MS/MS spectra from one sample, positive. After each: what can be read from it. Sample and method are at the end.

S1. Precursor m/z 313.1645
87.044	5859 C4H7O2+;
89.060	279;
121.065	10000 C8H9O+;
207.102	5010 C12H15O3+
Best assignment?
Tentative composition C16H25O6+. Observed at 8.9 min.

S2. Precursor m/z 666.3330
85.065	247;
87.044	2078 C4H7O2+;
89.060	283;
93.070	248;
99.044	310;
105.055	342;
107.086	229;
109.065	269;
109.101	255;
119.086	245;
121.101	260;
155.070	10000 C8H11O3+;
173.081	1915 C8H13O4+;
191.092	930 C8H15O5+;
241.107	1475 C12H17O5+;
259.118	2729 C12H19O6+;
277.128	693 C12H21O7+;
345.155	2166 C16H25O8+;
363.166	648 C16H27O9+;
431.189	644;
449.201	468;
666.336	459 precursor
What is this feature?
C30H52NO15+; most likely C30H48O15 as [M+NH4]+. No structure assigned. Likely class: Carboxylic acids and derivatives. Observed at 9.0 min.
Possible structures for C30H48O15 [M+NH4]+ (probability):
  0.14 CCOC(=O)CC(C)OC(=O)CC(C)OC(=O)CC(C)OC(=O)CC(C)OC(=O)CC(C)OC(=O)CC(C)OC(=O)CC(C)O (in silico)
  0.86 not listed

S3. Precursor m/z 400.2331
87.044	3616 C4H7O2+;
121.065	3269 C8H9O+;
163.075	953 C10H11O2+;
177.094	208;
177.127	4290 C12H17O+;
207.102	10000 C12H15O3+;
219.138	704 C14H19O2+;
263.164	1621 C16H23O3+;
327.144	323
What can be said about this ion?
C20H34NO7+; most likely C20H30O7 as [M+NH4]+. No structure assigned. Likely class: Benzene and substituted derivatives. Observed at 9.1 min.
Possible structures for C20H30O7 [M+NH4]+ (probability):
  0.10 Cc1cc(CCC(=O)OCCOCCOCC(=O)O)cc(C(C)(C)C)c1O (in silico)
  0.90 not listed

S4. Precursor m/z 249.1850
81.070	518 C6H9+;
95.086	1085 C7H11+;
107.086	1302 C8H11+;
109.101	549 C8H13+;
119.086	638 C9H11+;
121.101	950 C9H13+;
133.101	1891 C10H13+;
147.117	2246 C11H15+;
149.133	599 C11H17+;
161.133	1455 C12H17+ (C4H8O2 lost);
163.148	2374 C12H19+ (C4H6O2 lost);
165.127	658 C11H17O+ (C5H8O lost);
175.058	980;
177.164	1284 C13H21+ (C3H4O2 lost);
189.074	712;
189.164	2898 C14H21+ (C2H4O2 lost);
203.179	2529 C15H23+ (CH2O2 lost);
207.174	728 C14H23O+ (C2H2O lost);
213.164	1136 C16H21+ (2 H2O lost);
221.190	1790 C15H25O+ (CO lost);
231.174	918 C16H23O+ (H2O lost);
249.185	10000 precursor
Identity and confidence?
Ion formula C16H25O2+; adduct and structure open. Observed at 9.1 min.

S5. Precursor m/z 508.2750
83.049	10000 C5H7O+;
87.044	1086 C4H7O2+;
101.060	4722 C5H9O2+;
105.055	251;
155.070	353;
169.086	1857 C9H13O3+;
183.102	706 C10H15O3+;
187.097	1037 C9H15O4+;
201.112	272;
205.107	348;
212.238	300;
287.149	495 C14H23O6+;
305.158	201
What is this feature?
C23H42NO11+; most likely C23H38O11 as [M+NH4]+. No structure assigned. Likely class: Carboxylic acids and derivatives. Observed at 9.1 min.

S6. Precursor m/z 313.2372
79.054	2113 C6H7+;
81.070	4746 C6H9+;
85.101	5555 C6H13+;
93.070	3780 C7H9+;
95.085	7030 C7H11+;
99.080	1777 C6H11O+;
107.085	2749 C8H11+;
113.096	5971 C7H13O+;
119.085	1741 C9H11+;
121.101	7626 C9H13+;
133.101	1655 C10H13+;
139.112	4756 C9H15O+;
147.117	3433 C11H15+;
149.096	2300 C10H13O+;
151.112	1652 C10H15O+;
165.127	3150 C11H17O+;
167.107	1937 C10H15O2+;
185.117	2161 C10H17O3+;
203.128	1774 C10H19O4+;
211.133	1922 C12H19O3+;
277.216	8289 C18H29O2+ (2 H2O lost);
295.227	10000 C18H31O3+ (H2O lost)
Best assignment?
Ion formula C18H33O4+; adduct and structure open. Observed at 9.2 min.

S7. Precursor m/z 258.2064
79.054	206;
81.070	1092 C6H9+;
83.086	760 C6H11+;
93.070	447 C7H9+;
95.085	886 C7H11+;
97.065	305;
97.101	612 C7H13+;
107.085	934 C8H11+;
109.101	258;
111.080	301;
121.101	775 C9H13+;
124.112	233;
131.085	274;
135.117	256;
163.148	2372 C12H19+ (C2H9NO3 lost);
173.132	958 C13H17+ (CH11NO3 lost);
180.175	2859 C12H22N+ (C2H6O3 lost);
181.159	1095 C12H21O+ (C2H7NO2 lost);
191.143	236;
198.185	437 C12H24NO+ (C2H4O2 lost);
208.169	1372 C13H22NO+ (CH6O2 lost);
226.180	10000 C13H24NO2+ (CH4O lost)
Identity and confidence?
Ion formula C14H28NO3+; adduct and structure open. Likely class: Fatty Acyls. Observed at 9.2 min.

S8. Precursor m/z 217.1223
77.006	741;
81.070	256;
83.086	652 C6H11+;
85.101	349;
91.021	554;
93.070	323;
95.086	276;
97.101	739 C7H13+;
105.037	278;
107.086	303;
109.101	268;
111.117	464;
119.053	344;
133.068	217;
149.133	446;
157.101	268;
161.060	10000 C10H9O2+ (C4H8 lost);
167.143	235;
199.112	350;
217.123	3960 precursor
What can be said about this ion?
Ion formula C14H17O2+; adduct and structure open. Observed at 9.2 min.

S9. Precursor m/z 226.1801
75.027	1418;
79.054	721 C6H7+;
81.070	2898 C6H9+;
83.086	2532 C6H11+;
91.054	2778 C7H7+;
93.070	1239 C7H9+;
95.086	2666 C7H11+;
97.065	701 C6H9O+;
97.101	1571 C7H13+;
107.086	2031 C8H11+;
109.101	671 C8H13+;
111.081	998 C7H11O+;
121.101	1863 C9H13+;
124.112	835 C8H14N+;
163.148	3616 C12H19+ (CH5NO2 lost);
173.133	1084 C13H17+ (2 H2O + NH3 lost);
180.175	8647 C12H22N+ (CH2O2 lost);
181.159	1246 C12H21O+ (CH3NO lost);
185.101	764;
198.185	1046;
208.170	1906 C13H22NO+ (H2O lost);
226.180	10000 precursor
Identity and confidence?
Level 3: related to the [M+H-H2O]+ ion of Brassylic acid, O=C(O)CCCCCCCCCCCC(=O)O, with +HN -O (-0.9840 Da). That gives C13H24NO2+. The link is tentative. May be an in-source fragment of S7. Observed at 9.2 min.

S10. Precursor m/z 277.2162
79.054	1178 C6H7+;
81.070	1692 C6H9+;
93.070	2438 C7H9+;
95.086	1537 C7H11+;
105.070	1487 C8H9+;
107.086	2042 C8H11+;
109.101	1036 C8H13+;
121.101	1709 C9H13+;
131.086	1326 C10H11+;
135.117	1593 C10H15+;
147.117	1115 C11H15+;
149.096	1180 C10H13O+;
165.091	1206 C10H13O2+;
171.138	10000 C10H19O2+;
189.091	1058;
217.122	1324;
231.138	4226;
235.169	3171 C15H23O2+ (C3H6 lost);
241.122	1476;
259.133	2952;
259.205	1445 C18H27O+ (H2O lost);
277.216	6484 precursor
Which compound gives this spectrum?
Ion formula C18H29O2+; adduct and structure open. Observed at 9.2 min.

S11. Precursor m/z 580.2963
83.049	10000 C5H7O+;
87.044	2383 C4H7O2+;
101.060	3206 C5H9O2+;
105.055	405 C4H9O3+;
155.070	3743 C8H11O3+;
169.086	3098 C9H13O3+;
173.081	1058 C8H13O4+;
183.102	323;
187.097	955 C9H15O4+;
191.091	425 C8H15O5+;
205.107	347;
255.123	421 C13H19O5+;
259.118	486 C12H19O6+;
273.133	1024 C13H21O6+;
287.149	264;
291.144	315;
359.170	358;
373.186	235
What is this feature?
C26H46NO13+; most likely C26H42O13 as [M+NH4]+. No structure assigned. Likely class: Carboxylic acids and derivatives. Observed at 9.2 min.

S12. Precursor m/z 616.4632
97.065	367;
99.080	521 C6H11O+;
101.096	409 C6H13O+;
115.075	1896 C6H11O2+;
117.091	10000 C6H13O2+;
175.133	4238 C9H19O3+;
233.175	1577 C12H25O4+;
291.216	385
What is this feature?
[M+NH4]+ of C30H62O11: PPG (10), CC(O)COC(C)COC(C)COC(C)COC(C)COC(C)COC(C)COC(C)COC(C)COC(C)CO, or an isomer much like it. Likely class: Organooxygen compounds. Observed at 9.2 min.
Possible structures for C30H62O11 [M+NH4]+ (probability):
  0.48 PPG (10), CC(O)COC(C)COC(C)COC(C)COC(C)COC(C)COC(C)COC(C)COC(C)COC(C)CO
  0.10 CC(O)COC(C)COC(C)COC(C)COC(C)COCC(C)OCC(C)OCC(C)OCC(C)OCC(C)O
  0.42 not listed

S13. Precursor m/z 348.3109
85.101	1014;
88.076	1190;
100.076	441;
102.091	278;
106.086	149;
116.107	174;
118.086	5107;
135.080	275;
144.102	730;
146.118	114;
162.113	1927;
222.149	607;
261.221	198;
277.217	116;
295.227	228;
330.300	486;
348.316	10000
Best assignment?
Not annotated. Observed at 9.3 min.

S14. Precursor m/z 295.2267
79.054	561 C6H7+;
81.070	530 C6H9+;
91.054	471 C7H7+;
93.070	602 C7H9+;
95.086	515 C7H11+;
97.065	267 C6H9O+;
105.070	866 C8H9+;
107.086	2140 C8H11+;
109.065	881 C7H9O+;
109.101	611 C8H13+;
119.086	298 C9H11+;
121.101	883 C9H13+;
123.080	503 C8H11O+;
125.096	505 C8H13O+;
131.086	1727 C10H11+;
137.096	280 C9H13O+;
141.091	260;
149.096	1808 C10H13O+;
151.112	300 C10H15O+;
167.107	541;
277.216	1038 C18H29O2+ (H2O lost);
295.225	10000 precursor
Best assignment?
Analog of FA 18:4;O; mass difference +2.0157, +H2. So [M+H]+ of C18H30O3. The formula is firmer than the structure. Observed at 9.3 min.

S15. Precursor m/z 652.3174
83.049	6069 C5H7O+;
87.044	3455 C4H7O2+;
101.060	1495 C5H9O2+;
105.055	527 C4H9O3+;
155.070	10000 C8H11O3+;
169.086	2284 C9H13O3+;
173.081	2003 C8H13O4+;
187.097	501 C9H15O4+;
191.091	760 C8H15O5+;
241.107	869 C12H17O5+;
255.123	635 C13H19O5+;
259.118	2084 C12H19O6+;
273.133	896 C13H21O6+;
277.128	435 C12H21O7+;
291.143	226;
345.155	867 C16H25O8+;
359.170	737 C17H27O8+;
363.166	283;
377.181	231;
445.206	218
What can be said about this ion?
C29H50NO15+; most likely C29H46O15 as [M+NH4]+. No structure assigned. Likely class: Carboxylic acids and derivatives. Observed at 9.4 min.

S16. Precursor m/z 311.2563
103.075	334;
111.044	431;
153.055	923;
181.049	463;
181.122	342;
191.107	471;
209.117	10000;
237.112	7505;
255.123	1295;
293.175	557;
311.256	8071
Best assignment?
Unassigned. Observed at 9.4 min.

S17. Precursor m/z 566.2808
87.044	3350 C4H7O2+;
101.060	1376 C5H9O2+;
105.055	211;
119.070	1366 C5H11O3+;
155.070	10000 C8H11O3+;
173.081	1953 C8H13O4+;
187.097	498 C9H15O4+;
191.091	457 C8H15O5+;
205.107	1157 C9H17O5+;
241.107	999 C12H17O5+;
259.118	2450 C12H19O6+;
291.144	1299 C13H23O7+;
345.155	794 C16H25O8+;
377.181	698 C17H29O9+
Annotation?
C25H44NO13+; most likely C25H40O13 as [M+NH4]+. No structure assigned. Likely class: Carboxylic acids and derivatives. Observed at 9.4 min.
Possible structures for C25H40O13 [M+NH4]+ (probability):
  0.16 COC(=O)CC(C)OC(=O)CC(C)OC(=O)CC(C)OC(=O)CC(C)OC(=O)CC(C)OC(=O)CC(C)O (in silico)
  0.84 not listed

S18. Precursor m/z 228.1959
81.070	4255 C6H9+;
83.086	3435 C6H11+;
93.070	1335 C7H9+;
95.085	10000 C7H11+;
97.065	873 C6H9O+;
97.101	2676 C7H13+;
105.070	760 C8H9+;
107.085	852 C8H11+;
109.101	6611 C8H13+;
111.080	1086 C7H11O+;
119.085	2043 C9H11+;
123.117	844 C9H15+;
133.101	2463 C10H13+ (C3H13NO2 lost);
135.117	718 C10H15+ (C3H11NO2 lost);
137.096	877;
147.117	1357 C11H15+ (C2H11NO2 lost);
149.132	796 C11H17+ (C2H9NO2 lost);
151.148	1129 C11H19+ (C2H7NO2 lost);
175.148	7188 C13H19+ (2 H2O + NH3 lost);
193.158	2910 C13H21O+ (H2O + NH3 lost);
211.169	861 C13H23O2+ (NH3 lost);
228.195	1186 precursor
What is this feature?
Ion formula C13H26NO2+; adduct and structure open. Likely class: Fatty Acyls. Observed at 9.4 min.

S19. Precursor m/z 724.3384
87.044	2125 C4H7O2+;
105.055	254;
155.070	10000 C8H11O3+;
173.081	1403 C8H13O4+;
191.091	462 C8H15O5+;
241.107	1237 C12H17O5+;
259.118	2094 C12H19O6+;
277.128	436 C12H21O7+;
345.155	1438 C16H25O8+;
363.165	287;
431.191	342
Which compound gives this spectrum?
C32H54NO17+; most likely C32H50O17 as [M+NH4]+. No structure assigned. Likely class: Carboxylic acids and derivatives. Observed at 9.5 min.
Possible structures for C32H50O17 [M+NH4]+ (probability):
  0.24 CC(O)CC(=O)OC(C)CC(=O)OC(C)CC(=O)OC(C)CC(=O)OC(C)CC(=O)OC(C)CC(=O)OC(C)CC(=O)OC(C)CC(=O)O (in silico)
  0.76 not listed

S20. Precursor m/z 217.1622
77.006	1475 C2H5OS+;
81.070	332 C6H9+;
83.086	903 C6H11+;
85.101	326 C6H13+;
87.026	375 C4H7S+;
91.021	217 C3H7OS+;
95.086	474 C7H11+;
97.101	1205 C7H13+;
101.042	398 C5H9S+;
105.037	156 C4H9OS+;
109.101	323 C8H13+;
111.117	574 C8H15+;
115.058	362 C6H11S+;
119.053	244 C5H11OS+ (C7H14 lost);
129.073	181 C7H13S+ (C5H12O lost);
133.068	249 C6H13OS+ (C6H12 lost);
143.088	155 C8H15S+ (C4H10O lost);
147.084	126 C7H15OS+ (C5H10 lost);
157.101	177;
161.099	119 C8H17OS+ (C4H8 lost);
171.117	106;
217.162	10000 precursor
Annotation?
C12H25OS+; most likely C12H24OS as [M+H]+. No structure assigned. Observed at 9.5 min.

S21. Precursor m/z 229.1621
77.006	570 C2H5OS+;
81.070	1025 C6H9+;
83.086	678 C6H11+;
91.021	271 C3H7OS+;
93.070	170 C7H9+;
95.086	1406 C7H11+;
97.101	857 C7H13+;
105.037	208 C4H9OS+;
107.086	138 C8H11+;
109.101	1484 C8H13+;
111.117	276 C8H15+;
119.053	264 C5H11OS+;
119.086	185 C9H11+;
121.101	151 C9H13+;
123.117	1020 C9H15+;
133.068	144 C6H13OS+ (C7H12 lost);
137.096	258 C9H13O+ (C4H12S lost);
137.133	212 C10H17+ (C3H8OS lost);
165.091	172;
176.151	159;
179.180	447 C13H23+ (H2OS lost);
229.162	10000 precursor
What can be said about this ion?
C13H25OS+; most likely C13H24OS as [M+H]+. No structure assigned. Observed at 9.5 min.

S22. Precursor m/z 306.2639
81.070	1052 C6H9+;
83.086	498 C6H11+;
95.086	1355 C7H11+;
97.101	1008 C7H13+;
107.086	341;
109.101	1113 C8H13+;
111.044	303;
115.039	1230 C5H7O3+;
123.117	541 C9H15+;
125.096	1525 C8H13O+;
137.133	350;
143.071	454 C7H11O3+;
145.122	10000 C8H17O2+;
157.122	1739 C9H17O2+;
161.081	519 C7H13O4+;
265.162	389;
271.169	306;
288.203	286;
289.180	360;
289.237	544 C16H33O4+ (NH3 lost)
What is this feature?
Tentative composition C16H36NO4+. Observed at 9.5 min.

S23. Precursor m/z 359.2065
111.008	715 C5H3O3+;
129.018	10000 C5H5O4+;
139.003	5098;
157.013	8911 C6H5O5+;
175.023	216;
183.065	987 C9H11O4+;
185.081	4089 C9H13O4+;
211.060	629;
213.076	1215 C10H13O5+;
257.138	261;
259.154	227;
267.122	372;
341.196	2075 C18H29O6+ (H2O lost)
Identity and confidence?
Ion formula C18H31O7+; adduct and structure open. Likely class: Carboxylic acids and derivatives. Observed at 9.5 min.

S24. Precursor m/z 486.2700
87.044	3708 C4H7O2+;
89.060	707 C4H9O2+;
99.044	776 C5H7O2+;
121.065	1917 C8H9O+;
133.086	620 C6H13O3+;
145.050	4392 C6H9O4+;
147.080	214;
163.075	1000 C10H11O2+;
177.127	10000 C12H17O+;
189.091	421 C12H13O2+;
191.107	202;
207.102	6504 C12H15O3+;
219.138	615 C14H19O2+;
233.102	2358 C10H17O6+;
263.164	5894 C16H23O3+;
313.164	352;
395.170	964
Best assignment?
C24H40NO9+; most likely C24H36O9 as [M+NH4]+. No structure assigned. Likely class: Benzene and substituted derivatives. Observed at 9.5 min.
Possible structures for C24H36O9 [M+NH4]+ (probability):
  0.17 Cc1cc(CCC(=O)OCCOCCOCCOC(=O)CCC(=O)O)cc(C(C)(C)C)c1O (in silico)
  0.83 not listed

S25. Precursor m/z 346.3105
83.086	99;
100.112	275 C6H14N+;
112.112	74;
114.092	90;
114.128	2056 C7H16N+;
121.065	112 C8H9O+;
135.080	467 C9H11O+;
152.107	59;
163.112	131 C11H15O+;
177.127	248 C12H17O+;
233.190	2683 C16H25O+;
234.185	392 C15H24NO+;
247.206	264 C17H27O+ (C6H13N lost);
293.212	56;
328.300	84;
346.311	10000 precursor
What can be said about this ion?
C23H40NO+; most likely C23H39NO as [M+H]+. No structure assigned. Observed at 9.5 min.

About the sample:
Source given for the study: environmental samples
Acquired on: Q Exactive
Preparation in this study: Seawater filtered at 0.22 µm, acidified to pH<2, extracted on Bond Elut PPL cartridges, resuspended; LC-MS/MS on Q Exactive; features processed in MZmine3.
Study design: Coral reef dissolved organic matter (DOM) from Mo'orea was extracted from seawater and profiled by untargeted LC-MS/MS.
Method: Q Exactive LC-MS/MS, PPL extract
Material: seawater DOM (PPL extract)
Setting: coral reef, Mo'orea
Study: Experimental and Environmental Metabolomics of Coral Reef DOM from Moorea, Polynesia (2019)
